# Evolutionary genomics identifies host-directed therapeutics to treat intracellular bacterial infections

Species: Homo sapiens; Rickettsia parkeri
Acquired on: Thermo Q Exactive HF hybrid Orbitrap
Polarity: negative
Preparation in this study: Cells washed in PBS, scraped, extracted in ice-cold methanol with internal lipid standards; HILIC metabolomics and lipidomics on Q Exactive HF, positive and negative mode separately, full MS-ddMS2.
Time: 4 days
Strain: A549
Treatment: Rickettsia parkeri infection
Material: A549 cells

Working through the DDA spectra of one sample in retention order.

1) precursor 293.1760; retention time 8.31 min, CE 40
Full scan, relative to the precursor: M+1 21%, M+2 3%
(293.1767,40) "C17H25O4- (precursor)"
(249.1860,14) "C16H25O2- (loss of CO2)"
(236.1049,72) "C13H16O4-•"
(221.1541,100) "C14H21O2- (loss of C3H4O2)"
(220.1467,44) "C14H20O2-•"
(193.1590,41) "C13H21O-"
(192.1149,19) "C12H16O2-•"
(177.0918,8) "C11H13O2-"
(136.0885,19) "C9H12O-•"
(96.9591,13)
Interpretation: The ion is best explained as C17H25O4-.

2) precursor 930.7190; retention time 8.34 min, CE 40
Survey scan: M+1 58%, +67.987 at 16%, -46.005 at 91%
(856.6812,67) "C49H95NO8P- (loss of C3H6O2)"
(755.5292,5)
(393.3740,69) "C26H49O2-"
(365.3422,8) "C24H45O2-"
(301.7839,16)
(283.2634,5) "C18H35O2-"
(265.1480,13)
(255.2328,100) "C16H31O2-"
(96.9591,9)
(78.9577,16)
Interpretation: phosphatidylcholine; PC 16:0_26:1; C50H98NO8P; [M+CH3COO]-.

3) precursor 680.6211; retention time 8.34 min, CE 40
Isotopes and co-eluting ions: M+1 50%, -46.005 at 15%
(634.6157,100) "C41H80NO3- (loss of CH2O2)"
(378.3735,27) "C25H48NO-"
(301.7874,20)
(59.0126,34)
Interpretation: Ion formula C42H82NO5-; adduct and structure open. Class: Sphingolipids.

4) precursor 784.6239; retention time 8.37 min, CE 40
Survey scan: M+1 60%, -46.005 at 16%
(784.6211,33) "C45H87NO7P- (precursor)"
(464.3159,8)
(446.3037,6) "C23H45NO5P-"
(365.3389,4)
(337.3582,5)
(337.3113,100) "C22H41O2-"
(301.7859,26)
(281.2478,29) "C18H33O2-"
(78.9580,19) "O3P-"
(61.9875,5)
Interpretation: Ion formula C45H87NO7P-; adduct and structure open. Class: Glycerophospholipids.

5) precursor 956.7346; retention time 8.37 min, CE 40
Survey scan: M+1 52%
(882.6992,100)
(419.3903,23) "C28H51O2-"
(393.3752,48)
(391.3589,15) "C26H47O2-"
(301.8156,10)
(301.7748,14)
(283.2645,9) "C18H35O2-"
(281.2488,95) "C18H33O2-"
(255.2319,10) "C16H31O2-"
(78.9577,16)
Interpretation: Level 3: PC 18:1_26:1 | C52H100NO8P | [M+CH3COO]-. Double-bond positions are not determined.

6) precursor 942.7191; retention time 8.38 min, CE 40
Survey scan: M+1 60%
(882.6966,92) "C51H97NO8P- (loss of C2H4O2)"
(419.3911,14)
(393.3725,64) "C26H49O2-"
(391.3586,16) "C26H47O2-"
(301.8115,21)
(301.7692,14)
(283.2650,10)
(281.2490,100) "C18H33O2-"
(255.2328,13) "C16H31O2-"
(78.9585,12) "O3P-"
Interpretation: Fragments are those of a phosphatidylcholine. Mass fits PC 18:1_26:1, C52H100NO8P, as [M+HCOO]-.

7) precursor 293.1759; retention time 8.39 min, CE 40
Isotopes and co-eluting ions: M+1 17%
(293.1765,33) "C17H25O4- (precursor)"
(249.1862,16) "C16H25O2- (loss of CO2)"
(236.1051,73) "C13H16O4-•"
(221.1543,100) "C14H21O2- (loss of C3H4O2)"
(220.1463,50) "C14H20O2-•"
(205.1231,6) "C13H17O2- (loss of C4H8O2)"
(193.1591,39) "C13H21O-"
(192.1146,21) "C12H16O2-•"
(136.0885,25) "C9H12O-•"
(96.9593,10)
Interpretation: Formula only (level 4): ion C17H25O4-; adduct uncertain.

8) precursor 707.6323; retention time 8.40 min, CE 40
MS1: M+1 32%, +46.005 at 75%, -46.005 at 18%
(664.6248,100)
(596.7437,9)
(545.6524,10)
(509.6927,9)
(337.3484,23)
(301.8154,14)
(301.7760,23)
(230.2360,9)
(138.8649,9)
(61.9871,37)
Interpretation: Unknown.

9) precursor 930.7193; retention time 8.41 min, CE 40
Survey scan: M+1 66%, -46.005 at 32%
(856.6796,100) "C49H95NO8P- (loss of C3H6O2)"
(393.3735,78) "C26H49O2-"
(367.3584,18) "C24H47O2-"
(365.3432,26) "C24H45O2-"
(301.8127,12)
(301.7731,10)
(283.2651,10)
(281.2494,26)
(255.2329,98) "C16H31O2-"
(78.9578,16)
Interpretation: Lipid: PC 16:0_26:1 (C50H98NO8P, [M+CH3COO]-).

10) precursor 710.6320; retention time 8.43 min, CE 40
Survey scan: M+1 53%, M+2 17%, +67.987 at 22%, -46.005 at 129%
(664.6253,100) "C42H82NO4- (loss of CH2O2)"
(664.4984,4)
(408.3854,4) "C26H50NO2-"
(383.3549,5)
(337.3472,15) "C23H45O-"
(301.7817,17)
(266.2483,3)
(237.2218,3)
(61.9872,10)
(61.0247,3)
Interpretation: Ion formula C43H84NO6-; adduct and structure open. Class: Organooxygen compounds.

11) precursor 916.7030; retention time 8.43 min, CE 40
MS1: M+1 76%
(856.6827,100)
(393.3746,69) "C26H49O2-"
(367.3585,23) "C24H47O2-"
(365.3430,21) "C24H45O2-"
(301.7856,17)
(283.2648,11) "C18H35O2-"
(281.2502,65)
(255.2333,64) "C16H31O2-"
(217.8463,10)
(78.9580,19) "O3P-"
Interpretation: Fragments are those of a phosphatidylcholine. Mass fits PC 16:0_26:1, C50H98NO8P, as [M+HCOO]-.

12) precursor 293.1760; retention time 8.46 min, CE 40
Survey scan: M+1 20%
(293.1770,41) "C17H25O4- (precursor)"
(249.1855,15) "C16H25O2- (loss of CO2)"
(236.1050,69) "C13H16O4-•"
(221.1544,100) "C14H21O2- (loss of C3H4O2)"
(220.1463,50) "C14H20O2-•"
(205.1227,7) "C13H17O2- (loss of C4H8O2)"
(193.1591,39) "C13H21O-"
(192.1154,19) "C12H16O2-•"
(136.0887,15) "C9H12O-•"
(96.9590,11)
Interpretation: Precursor ion composition C17H25O4-; no structure assigned.

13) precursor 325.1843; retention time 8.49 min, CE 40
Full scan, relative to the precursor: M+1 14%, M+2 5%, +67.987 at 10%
(325.1848,100) "C18H29O3S- (precursor)"
(301.7971,6)
(183.0111,38) "C8H7O3S-"
(72.9426,3)
(61.9871,8)
(61.0106,3)
Interpretation: Ion formula C18H29O3S-; adduct and structure open. Class: Benzene and substituted derivatives.

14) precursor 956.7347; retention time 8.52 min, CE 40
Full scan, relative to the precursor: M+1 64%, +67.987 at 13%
(882.6957,93) "C51H97NO8P- (loss of C3H6O2)"
(421.4055,13) "C28H53O2-"
(393.3738,81) "C26H49O2-"
(301.8170,34)
(301.7727,60)
(281.2491,100) "C18H33O2-"
(253.2181,30)
(119.0550,11)
(78.9580,18) "O3P-"
Interpretation: PC 18:1_26:1, C52H100NO8P, [M+CH3COO]-; phosphatidylcholine by its class-specific fragments.

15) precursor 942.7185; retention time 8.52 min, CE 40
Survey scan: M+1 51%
(882.6934,100) "C51H97NO8P- (loss of C2H4O2)"
(648.4803,16)
(473.3646,17)
(421.4051,19) "C28H53O2-"
(394.4052,17) "C26H52NO-"
(393.3750,34)
(385.7359,17)
(301.7916,85)
(281.2487,80) "C18H33O2-"
(253.2174,30) "C16H29O2-"
Interpretation: Fragments are those of a phosphatidylcholine. Mass fits PC 18:1_26:1, C52H100NO8P, as [M+HCOO]-. Double-bond positions are not determined.

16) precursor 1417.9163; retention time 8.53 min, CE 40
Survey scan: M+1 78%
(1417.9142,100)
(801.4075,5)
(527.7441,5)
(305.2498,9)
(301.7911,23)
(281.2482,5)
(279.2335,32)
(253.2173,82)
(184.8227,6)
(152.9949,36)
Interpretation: No confident match or formula.

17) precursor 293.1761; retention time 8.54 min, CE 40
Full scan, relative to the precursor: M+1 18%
(293.1768,42) "C17H25O4- (precursor)"
(249.1864,13) "C16H25O2- (loss of CO2)"
(236.1048,67) "C13H16O4-•"
(221.1541,100) "C14H21O2- (loss of C3H4O2)"
(220.1464,49) "C14H20O2-•"
(193.1588,30) "C13H21O-"
(192.1151,22) "C12H16O2-•"
(136.0882,19)
(96.9590,17)
(71.0127,9)
Interpretation: The ion is best explained as C17H25O4-.

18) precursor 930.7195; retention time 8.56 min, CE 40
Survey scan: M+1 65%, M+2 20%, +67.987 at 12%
(856.6851,72)
(692.9361,9)
(395.3898,34) "C26H51O2-"
(367.3610,10)
(301.8038,18)
(281.2489,9) "C18H33O2-"
(253.2173,100) "C16H29O2-"
(247.2627,8)
(165.0153,9)
(78.9581,16) "O3P-"
Interpretation: C52H101NO10P-; most likely C50H98NO8P as [M+CH3COO]-. No structure assigned. Class: Glycerophospholipids.

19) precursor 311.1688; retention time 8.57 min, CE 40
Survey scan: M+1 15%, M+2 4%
(311.1686,100) "C17H27O3S- (precursor)"
(301.7886,4)
(201.8623,3)
(184.0202,3)
(183.0116,43) "C8H7O3S-"
(151.8098,2)
(148.8066,2)
(110.9835,2)
(79.9565,3)
(61.9872,2)
Interpretation: C17H27O3S-; most likely C17H28O3S as [M-H]-. No structure assigned. Class: Benzene and substituted derivatives.
Candidates for C17H28O3S [M-H]-, with the chance of each: 0.13 4-undecan-3-ylbenzenesulfonic acid, CCCCCCCCC(CC)c1ccc(S(=O)(=O)O)cc1; 0.11 4-undecan-6-ylbenzenesulfonic acid, CCCCCC(CCCCC)c1ccc(S(=O)(=O)O)cc1; 0.07 C11-LAS, CCCCCCC(CCCC)c1ccc(S(=O)(=O)O)cc1; 0.07 4-undecan-2-ylbenzenesulfonic acid, CCCCCCCCCC(C)c1ccc(S(=O)(=O)O)cc1; 0.62 other

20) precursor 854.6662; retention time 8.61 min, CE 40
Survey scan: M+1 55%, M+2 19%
(854.6641,17) "C49H93NO8P- (precursor)"
(590.4153,4)
(393.3728,34) "C26H49O2-"
(391.3592,3)
(281.2484,100) "C18H33O2-"
(253.2179,4)
(140.0107,5)
(104.1067,3)
(95.0474,3)
(78.9580,11)
Interpretation: PE 18:1_26:1, C49H94NO8P, [M-H]-; phosphatidylethanolamine by its class-specific fragments. Double-bond positions are not determined.
